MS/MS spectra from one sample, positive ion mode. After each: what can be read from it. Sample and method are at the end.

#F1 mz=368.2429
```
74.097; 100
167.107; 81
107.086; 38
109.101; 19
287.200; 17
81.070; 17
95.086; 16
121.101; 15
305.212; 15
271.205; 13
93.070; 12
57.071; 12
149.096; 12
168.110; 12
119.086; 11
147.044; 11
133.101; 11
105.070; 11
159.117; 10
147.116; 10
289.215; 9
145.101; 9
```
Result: Composition C20H34NO5+; not identified further. Class: Prenol lipids. Confidence 1.00. Eluted at 6.8 min.
Annotated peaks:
305.212 C19H29O3+
287.200 C19H27O2+
271.205 C19H27O+
167.107 C10H15O2+
147.044 C9H7O2+
119.086 C9H11+
109.101 C8H13+
107.086 C8H11+
105.070 C8H9+
95.086 C7H11+
93.070 C7H9+
81.070 C6H9+
57.071 C4H9+

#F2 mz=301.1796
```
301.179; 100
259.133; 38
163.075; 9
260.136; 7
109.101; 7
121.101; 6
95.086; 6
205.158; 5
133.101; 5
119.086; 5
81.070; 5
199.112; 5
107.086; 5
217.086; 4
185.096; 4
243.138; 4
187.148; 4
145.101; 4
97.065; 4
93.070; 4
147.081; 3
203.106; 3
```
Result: Composition C19H25O3+; not identified further. Confidence 0.98. Eluted at 6.6 min.
Annotated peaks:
301.179 C19H25O3+ precursor
259.133 C16H19O3+
243.138 C16H19O2+
217.086 C13H13O3+
205.158 C14H21O+
203.106 C13H15O2+
199.112 C14H15O+
187.148 C14H19+
185.096 C13H13O+
163.075 C10H11O2+
119.086 C9H11+
109.101 C8H13+
107.086 C8H11+
97.065 C6H9O+
95.086 C7H11+
93.070 C7H9+
81.070 C6H9+

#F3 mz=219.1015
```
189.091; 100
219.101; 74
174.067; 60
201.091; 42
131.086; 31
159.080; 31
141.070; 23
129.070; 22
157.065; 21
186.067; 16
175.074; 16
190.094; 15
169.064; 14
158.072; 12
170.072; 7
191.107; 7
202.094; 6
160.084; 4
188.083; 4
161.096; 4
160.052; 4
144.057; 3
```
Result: Composition C13H15O3+; not identified further. Confidence 1.00. Eluted at 6.8 min.
Annotated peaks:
219.101 C13H15O3+ precursor
201.091 C13H13O2+
191.107 C12H15O2+
189.091 C12H13O2+
186.067 C12H10O2+•
174.067 C11H10O2+•
169.064 C12H9O+
159.080 C11H11O+
158.072 C11H10O+•
157.065 C11H9O+
141.070 C11H9+
129.070 C10H9+

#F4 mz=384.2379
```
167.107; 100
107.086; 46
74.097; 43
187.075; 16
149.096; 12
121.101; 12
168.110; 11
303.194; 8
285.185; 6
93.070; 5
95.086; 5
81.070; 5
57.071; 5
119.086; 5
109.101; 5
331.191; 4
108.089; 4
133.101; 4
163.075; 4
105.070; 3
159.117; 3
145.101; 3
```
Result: Composition C20H34NO6+; not identified further. Confidence 0.99. Eluted at 6.7 min.
Annotated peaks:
331.191 C20H27O4+
285.185 C19H25O2+
187.075 C12H11O2+
167.107 C10H15O2+
119.086 C9H11+
109.101 C8H13+
107.086 C8H11+
95.086 C7H11+
93.070 C7H9+
81.070 C6H9+
57.071 C4H9+

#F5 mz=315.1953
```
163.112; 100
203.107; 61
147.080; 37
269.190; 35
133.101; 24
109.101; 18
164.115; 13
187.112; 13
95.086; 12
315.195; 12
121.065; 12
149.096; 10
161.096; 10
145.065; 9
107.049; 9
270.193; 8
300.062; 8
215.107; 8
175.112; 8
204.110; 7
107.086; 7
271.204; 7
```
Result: Composition C20H27O3+; not identified further. Confidence 1.00. Eluted at 6.7 min.
Annotated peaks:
315.195 C20H27O3+ precursor
269.190 C19H25O+
215.107 C14H15O2+
203.107 C13H15O2+
187.112 C13H15O+
175.112 C12H15O+
163.112 C11H15O+
161.096 C11H13O+
145.065 C10H9O+
121.065 C8H9O+
109.101 C8H13+
107.086 C8H11+
107.049 C7H7O+
95.086 C7H11+

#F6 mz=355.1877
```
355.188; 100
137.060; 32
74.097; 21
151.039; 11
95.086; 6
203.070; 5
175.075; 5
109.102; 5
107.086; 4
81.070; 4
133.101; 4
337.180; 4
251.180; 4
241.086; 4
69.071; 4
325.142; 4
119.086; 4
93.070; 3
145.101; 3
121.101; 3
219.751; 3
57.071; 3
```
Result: Likely formula C20H28O4 ([M+Na]+, ion C20H28NaO4+). Confidence 0.95. Eluted at 6.7 min.
Annotated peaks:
355.188 C20H28NaO4+ precursor
325.142 C18H22NaO4+
251.180 C19H23+
203.070 C12H11O3+
175.075 C11H11O2+
151.039 C8H7O3+
137.060 C8H9O2+
119.086 C9H11+
109.102 C8H13+
107.086 C8H11+
95.086 C7H11+
93.070 C7H9+
81.070 C6H9+
69.071 C5H9+
57.071 C4H9+

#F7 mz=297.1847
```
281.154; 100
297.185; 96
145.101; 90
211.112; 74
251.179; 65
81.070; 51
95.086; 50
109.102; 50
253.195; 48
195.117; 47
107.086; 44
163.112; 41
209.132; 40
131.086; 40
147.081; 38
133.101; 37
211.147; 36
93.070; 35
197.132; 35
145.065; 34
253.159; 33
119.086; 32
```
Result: Composition C20H25O2+; not identified further. Confidence 1.00. Eluted at 6.7 min.
Annotated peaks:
297.185 C20H25O2+ precursor
281.154 C19H21O2+
253.195 C19H25+
253.159 C18H21O+
251.179 C19H23+
211.112 C15H15O+
209.132 C16H17+
197.132 C15H17+
195.117 C15H15+
163.112 C11H15O+
145.065 C10H9O+
119.086 C9H11+
109.102 C8H13+
107.086 C8H11+
95.086 C7H11+
93.070 C7H9+
81.070 C6H9+

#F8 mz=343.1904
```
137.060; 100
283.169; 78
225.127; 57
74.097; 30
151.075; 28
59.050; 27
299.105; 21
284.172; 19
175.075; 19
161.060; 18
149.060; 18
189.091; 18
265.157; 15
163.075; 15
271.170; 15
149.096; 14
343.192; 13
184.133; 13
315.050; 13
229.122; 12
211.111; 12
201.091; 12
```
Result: Composition C21H27O4+; not identified further. Confidence 1.00. Eluted at 6.8 min.
Annotated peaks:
343.192 C21H27O4+ precursor
283.169 C19H23O2+
271.170 C18H23O2+
229.122 C15H17O2+
225.127 C16H17O+
211.111 C15H15O+
201.091 C13H13O2+
189.091 C12H13O2+
175.075 C11H11O2+
163.075 C10H11O2+
161.060 C10H9O2+
151.075 C9H11O2+
149.060 C9H9O2+
137.060 C8H9O2+
59.050 C3H7O+

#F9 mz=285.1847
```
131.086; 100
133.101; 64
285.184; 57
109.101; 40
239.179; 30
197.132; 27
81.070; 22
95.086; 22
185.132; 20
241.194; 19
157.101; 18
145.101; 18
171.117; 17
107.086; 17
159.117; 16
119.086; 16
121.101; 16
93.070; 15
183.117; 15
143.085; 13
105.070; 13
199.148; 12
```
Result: Composition C19H25O2+; not identified further. Confidence 1.00. Eluted at 6.7 min.
Annotated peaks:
285.184 C19H25O2+ precursor
239.179 C18H23+
199.148 C15H19+
197.132 C15H17+
185.132 C14H17+
183.117 C14H15+
171.117 C13H15+
157.101 C12H13+
143.085 C11H11+
119.086 C9H11+
109.101 C8H13+
107.086 C8H11+
105.070 C8H9+
95.086 C7H11+
93.070 C7H9+
81.070 C6H9+

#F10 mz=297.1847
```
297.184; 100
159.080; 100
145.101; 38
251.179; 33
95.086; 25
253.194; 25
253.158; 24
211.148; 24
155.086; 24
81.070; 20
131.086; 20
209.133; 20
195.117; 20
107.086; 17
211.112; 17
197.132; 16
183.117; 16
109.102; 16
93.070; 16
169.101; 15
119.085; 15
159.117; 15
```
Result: Composition C20H25O2+; not identified further. Confidence 1.00. Eluted at 6.8 min.
Annotated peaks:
297.184 C20H25O2+ precursor
251.179 C19H23+
211.148 C16H19+
211.112 C15H15O+
209.133 C16H17+
197.132 C15H17+
195.117 C15H15+
183.117 C14H15+
169.101 C13H13+
159.080 C11H11O+
155.086 C12H11+
119.085 C9H11+
109.102 C8H13+
107.086 C8H11+
95.086 C7H11+
93.070 C7H9+
81.070 C6H9+

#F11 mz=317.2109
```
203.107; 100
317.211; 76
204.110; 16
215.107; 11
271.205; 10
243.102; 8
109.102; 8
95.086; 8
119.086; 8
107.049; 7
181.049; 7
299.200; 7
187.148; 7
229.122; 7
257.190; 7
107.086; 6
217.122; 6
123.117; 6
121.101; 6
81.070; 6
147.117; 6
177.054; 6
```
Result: Composition C20H29O3+; not identified further. Confidence 1.00. Eluted at 6.7 min.
Annotated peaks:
317.211 C20H29O3+ precursor
257.190 C18H25O+
229.122 C15H17O2+
217.122 C14H17O2+
215.107 C14H15O2+
203.107 C13H15O2+
187.148 C14H19+
177.054 C10H9O3+
123.117 C9H15+
119.086 C9H11+
109.102 C8H13+
107.086 C8H11+
107.049 C7H7O+
95.086 C7H11+
81.070 C6H9+

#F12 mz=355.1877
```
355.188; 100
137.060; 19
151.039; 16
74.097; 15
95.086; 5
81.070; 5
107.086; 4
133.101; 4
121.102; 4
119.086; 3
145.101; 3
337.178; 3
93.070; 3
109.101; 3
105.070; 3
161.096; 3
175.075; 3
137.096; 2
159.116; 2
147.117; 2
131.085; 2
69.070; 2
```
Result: Likely formula C20H28O4 ([M+Na]+, ion C20H28NaO4+). Confidence 0.95. Eluted at 6.8 min.
Annotated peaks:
355.188 C20H28NaO4+ precursor
337.178 C20H26NaO3+
175.075 C11H11O2+
161.096 C11H13O+
151.039 C8H7O3+
137.096 C9H13O+
137.060 C8H9O2+
119.086 C9H11+
109.101 C8H13+
107.086 C8H11+
105.070 C8H9+
95.086 C7H11+
93.070 C7H9+
81.070 C6H9+
69.070 C5H9+

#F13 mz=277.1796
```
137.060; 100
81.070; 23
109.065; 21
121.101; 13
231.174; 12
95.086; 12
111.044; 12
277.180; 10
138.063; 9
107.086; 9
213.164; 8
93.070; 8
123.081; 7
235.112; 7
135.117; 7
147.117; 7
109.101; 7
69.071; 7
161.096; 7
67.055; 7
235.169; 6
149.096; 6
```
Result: Composition C17H25O3+; not identified further. Confidence 1.00. Eluted at 6.9 min.
Annotated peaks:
277.180 C17H25O3+ precursor
235.169 C15H23O2+
231.174 C16H23O+
213.164 C16H21+
161.096 C11H13O+
137.060 C8H9O2+
135.117 C10H15+
123.081 C8H11O+
111.044 C6H7O2+
109.101 C8H13+
109.065 C7H9O+
107.086 C8H11+
95.086 C7H11+
93.070 C7H9+
81.070 C6H9+
69.071 C5H9+
67.055 C5H7+

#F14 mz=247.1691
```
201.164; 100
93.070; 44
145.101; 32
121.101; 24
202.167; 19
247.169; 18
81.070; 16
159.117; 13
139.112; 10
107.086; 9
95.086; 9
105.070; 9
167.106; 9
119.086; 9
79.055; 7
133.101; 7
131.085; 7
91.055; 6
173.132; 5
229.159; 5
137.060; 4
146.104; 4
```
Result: Composition C16H23O2+; not identified further. Confidence 1.00. Eluted at 6.9 min.
Annotated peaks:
247.169 C16H23O2+ precursor
229.159 C16H21O+
201.164 C15H21+
173.132 C13H17+
167.106 C10H15O2+
139.112 C9H15O+
137.060 C8H9O2+
119.086 C9H11+
107.086 C8H11+
105.070 C8H9+
95.086 C7H11+
93.070 C7H9+
91.055 C7H7+
81.070 C6H9+
79.055 C6H7+

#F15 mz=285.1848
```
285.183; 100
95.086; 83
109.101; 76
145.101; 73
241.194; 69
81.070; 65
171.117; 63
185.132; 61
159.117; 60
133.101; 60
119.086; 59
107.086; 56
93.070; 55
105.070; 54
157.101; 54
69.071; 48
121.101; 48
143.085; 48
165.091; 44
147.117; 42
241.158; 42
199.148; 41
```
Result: Unknown. Eluted at 6.6 min.

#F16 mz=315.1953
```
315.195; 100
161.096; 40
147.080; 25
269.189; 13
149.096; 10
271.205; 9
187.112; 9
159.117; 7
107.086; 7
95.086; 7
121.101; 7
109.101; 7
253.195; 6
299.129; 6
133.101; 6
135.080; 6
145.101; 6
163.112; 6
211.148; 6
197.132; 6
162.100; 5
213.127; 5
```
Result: Composition C20H27O3+; not identified further. Class: Prenol lipids. Confidence 1.00. Eluted at 6.9 min.
Ranked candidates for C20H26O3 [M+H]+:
C=CC1(C)C=C2CCC3C(C)(C(=O)O)CCCC3(C)C2=CC1=O (in silico) 0.10
12-Oxograndiflorenic acid, C=C1CC23CCC4C(C)(C(=O)O)CCCC4(C)C2=CC(=O)C1C3 0.10
none of these 0.80
Annotated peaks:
315.195 C20H27O3+ precursor
271.205 C19H27O+
253.195 C19H25+
213.127 C15H17O+
211.148 C16H19+
197.132 C15H17+
187.112 C13H15O+
163.112 C11H15O+
161.096 C11H13O+
135.080 C9H11O+
109.101 C8H13+
107.086 C8H11+
95.086 C7H11+

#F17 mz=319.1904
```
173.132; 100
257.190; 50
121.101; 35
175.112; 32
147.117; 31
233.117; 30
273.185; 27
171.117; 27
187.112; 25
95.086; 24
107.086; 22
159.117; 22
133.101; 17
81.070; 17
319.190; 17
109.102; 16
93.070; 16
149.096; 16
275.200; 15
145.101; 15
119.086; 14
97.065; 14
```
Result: Likely formula C19H26O4 ([M+H]+, ion C19H27O4+). Confidence 0.71. Eluted at 6.8 min.
Annotated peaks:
319.190 C19H27O4+ precursor
275.200 C18H27O2+
273.185 C18H25O2+
257.190 C18H25O+
233.117 C14H17O3+
187.112 C13H15O+
175.112 C12H15O+
173.132 C13H17+
171.117 C13H15+
119.086 C9H11+
109.102 C8H13+
107.086 C8H11+
97.065 C6H9O+
95.086 C7H11+
93.070 C7H9+
81.070 C6H9+

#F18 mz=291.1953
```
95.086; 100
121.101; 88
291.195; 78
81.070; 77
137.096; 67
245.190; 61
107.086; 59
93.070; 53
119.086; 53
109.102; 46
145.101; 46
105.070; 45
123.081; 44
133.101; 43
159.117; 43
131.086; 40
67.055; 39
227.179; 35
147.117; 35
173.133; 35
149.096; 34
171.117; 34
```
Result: Level 3: related to the [M+H]+ ion of 7-ethenyl-1,4a,7-trimethyl-6-oxo-2,3,4,8,8a,9,10,10a-octahydrophenanthrene-1-carboxylic acid, C=CC1(C)CC2CCC3C(C)(C(=O)O)CCCC3(C)C2=CC1=O, with -C2H2 (-26.0157 Da). (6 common, 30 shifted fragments) So [M+H]+ of C18H26O3. Reads as C2H2 fewer. The formula is firmer than the structure. Eluted at 6.6 min.
Annotated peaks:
291.195 C18H27O3+ precursor
245.190 C17H25O+
227.179 C17H23+
173.133 C13H17+
171.117 C13H15+
137.096 C9H13O+
123.081 C8H11O+
119.086 C9H11+
109.102 C8H13+
107.086 C8H11+
105.070 C8H9+
95.086 C7H11+
93.070 C7H9+
81.070 C6H9+
67.055 C5H7+

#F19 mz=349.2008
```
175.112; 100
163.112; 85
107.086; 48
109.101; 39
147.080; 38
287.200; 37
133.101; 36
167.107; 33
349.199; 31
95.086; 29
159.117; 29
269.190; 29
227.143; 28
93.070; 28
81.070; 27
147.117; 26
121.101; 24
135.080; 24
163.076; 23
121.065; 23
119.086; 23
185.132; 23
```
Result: Likely formula C20H28O5 ([M+H]+, ion C20H29O5+). Confidence 0.90. Eluted at 6.7 min.
Annotated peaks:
349.199 C20H29O5+ precursor
269.190 C19H25O+
227.143 C16H19O+
185.132 C14H17+
175.112 C12H15O+
167.107 C10H15O2+
163.112 C11H15O+
163.076 C10H11O2+
135.080 C9H11O+
121.065 C8H9O+
119.086 C9H11+
109.101 C8H13+
107.086 C8H11+
95.086 C7H11+
93.070 C7H9+
81.070 C6H9+

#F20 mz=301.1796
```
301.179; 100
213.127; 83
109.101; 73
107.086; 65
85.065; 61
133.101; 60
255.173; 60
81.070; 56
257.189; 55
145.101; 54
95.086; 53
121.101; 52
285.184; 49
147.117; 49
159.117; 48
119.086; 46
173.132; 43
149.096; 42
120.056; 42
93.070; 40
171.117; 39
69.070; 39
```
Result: Composition C19H25O3+; not identified further. Confidence 1.00. Eluted at 6.7 min.
Annotated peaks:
301.179 C19H25O3+ precursor
213.127 C15H17O+
173.132 C13H17+
171.117 C13H15+
119.086 C9H11+
109.101 C8H13+
107.086 C8H11+
95.086 C7H11+
93.070 C7H9+
85.065 C5H9O+
81.070 C6H9+
69.070 C5H9+

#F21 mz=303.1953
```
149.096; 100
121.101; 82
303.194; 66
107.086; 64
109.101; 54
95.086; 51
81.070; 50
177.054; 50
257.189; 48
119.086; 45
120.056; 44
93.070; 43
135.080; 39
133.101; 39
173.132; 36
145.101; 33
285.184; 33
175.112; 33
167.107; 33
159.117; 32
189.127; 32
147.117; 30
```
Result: Composition C19H27O3+; not identified further. Confidence 1.00. Eluted at 6.9 min.
Annotated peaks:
303.194 C19H27O3+ precursor
189.127 C13H17O+
177.054 C10H9O3+
175.112 C12H15O+
173.132 C13H17+
167.107 C10H15O2+
135.080 C9H11O+
119.086 C9H11+
109.101 C8H13+
107.086 C8H11+
95.086 C7H11+
93.070 C7H9+
81.070 C6H9+

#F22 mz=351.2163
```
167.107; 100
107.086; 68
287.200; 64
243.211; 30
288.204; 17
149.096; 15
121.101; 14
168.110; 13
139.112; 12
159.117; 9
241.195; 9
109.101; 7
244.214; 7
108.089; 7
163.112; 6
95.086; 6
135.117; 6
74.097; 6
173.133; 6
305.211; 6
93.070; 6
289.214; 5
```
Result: Likely formula C20H30O5 ([M+H]+, ion C20H31O5+). Confidence 0.95. Eluted at 6.6 min.
Annotated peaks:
305.211 C19H29O3+
287.200 C19H27O2+
243.211 C18H27+
241.195 C18H25+
173.133 C13H17+
167.107 C10H15O2+
163.112 C11H15O+
139.112 C9H15O+
135.117 C10H15+
109.101 C8H13+
107.086 C8H11+
95.086 C7H11+
93.070 C7H9+

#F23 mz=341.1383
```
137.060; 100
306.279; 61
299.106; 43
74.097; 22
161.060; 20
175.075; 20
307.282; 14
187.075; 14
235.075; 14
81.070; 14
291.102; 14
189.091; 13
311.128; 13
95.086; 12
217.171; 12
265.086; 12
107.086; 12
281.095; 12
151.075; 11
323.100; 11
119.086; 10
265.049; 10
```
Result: Composition C20H21O5+; not identified further. Confidence 0.98. Eluted at 6.7 min.
Annotated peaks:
311.128 C19H19O4+
291.102 C19H15O3+
265.086 C17H13O3+
235.075 C16H11O2+
189.091 C12H13O2+
187.075 C12H11O2+
175.075 C11H11O2+
161.060 C10H9O2+
151.075 C9H11O2+
137.060 C8H9O2+
119.086 C9H11+
107.086 C8H11+
95.086 C7H11+
81.070 C6H9+

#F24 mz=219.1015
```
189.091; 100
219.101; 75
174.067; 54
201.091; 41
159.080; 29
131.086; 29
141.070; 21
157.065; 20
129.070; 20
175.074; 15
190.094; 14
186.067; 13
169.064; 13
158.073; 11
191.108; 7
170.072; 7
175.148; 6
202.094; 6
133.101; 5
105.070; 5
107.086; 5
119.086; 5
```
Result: Composition C13H15O3+; not identified further. Confidence 1.00. Eluted at 6.9 min.
Annotated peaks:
219.101 C13H15O3+ precursor
201.091 C13H13O2+
191.108 C12H15O2+
189.091 C12H13O2+
186.067 C12H10O2+•
174.067 C11H10O2+•
169.064 C12H9O+
159.080 C11H11O+
158.073 C11H10O+•
157.065 C11H9O+
141.070 C11H9+
129.070 C10H9+
119.086 C9H11+
107.086 C8H11+
105.070 C8H9+

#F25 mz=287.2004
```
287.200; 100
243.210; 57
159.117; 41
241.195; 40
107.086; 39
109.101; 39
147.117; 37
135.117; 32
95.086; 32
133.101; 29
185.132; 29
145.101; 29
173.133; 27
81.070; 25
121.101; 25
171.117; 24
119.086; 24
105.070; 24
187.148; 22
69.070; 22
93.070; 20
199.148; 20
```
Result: Composition C19H27O2+; not identified further. Confidence 1.00. Eluted at 6.7 min.
Annotated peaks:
287.200 C19H27O2+ precursor
243.210 C18H27+
241.195 C18H25+
199.148 C15H19+
187.148 C14H19+
185.132 C14H17+
173.133 C13H17+
171.117 C13H15+
135.117 C10H15+
119.086 C9H11+
109.101 C8H13+
107.086 C8H11+
105.070 C8H9+
95.086 C7H11+
93.070 C7H9+
81.070 C6H9+
69.070 C5H9+

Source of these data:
Source given for the study: environmental samples
Instrument: Q Exactive HF
Preparation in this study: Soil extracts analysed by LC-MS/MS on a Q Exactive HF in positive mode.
Setting: forest
Method: positive mode LC-MS/MS, Q Exactive HF
Material: forest soil
Data set: Tuebingen Forest Soil Meta-Metabolome
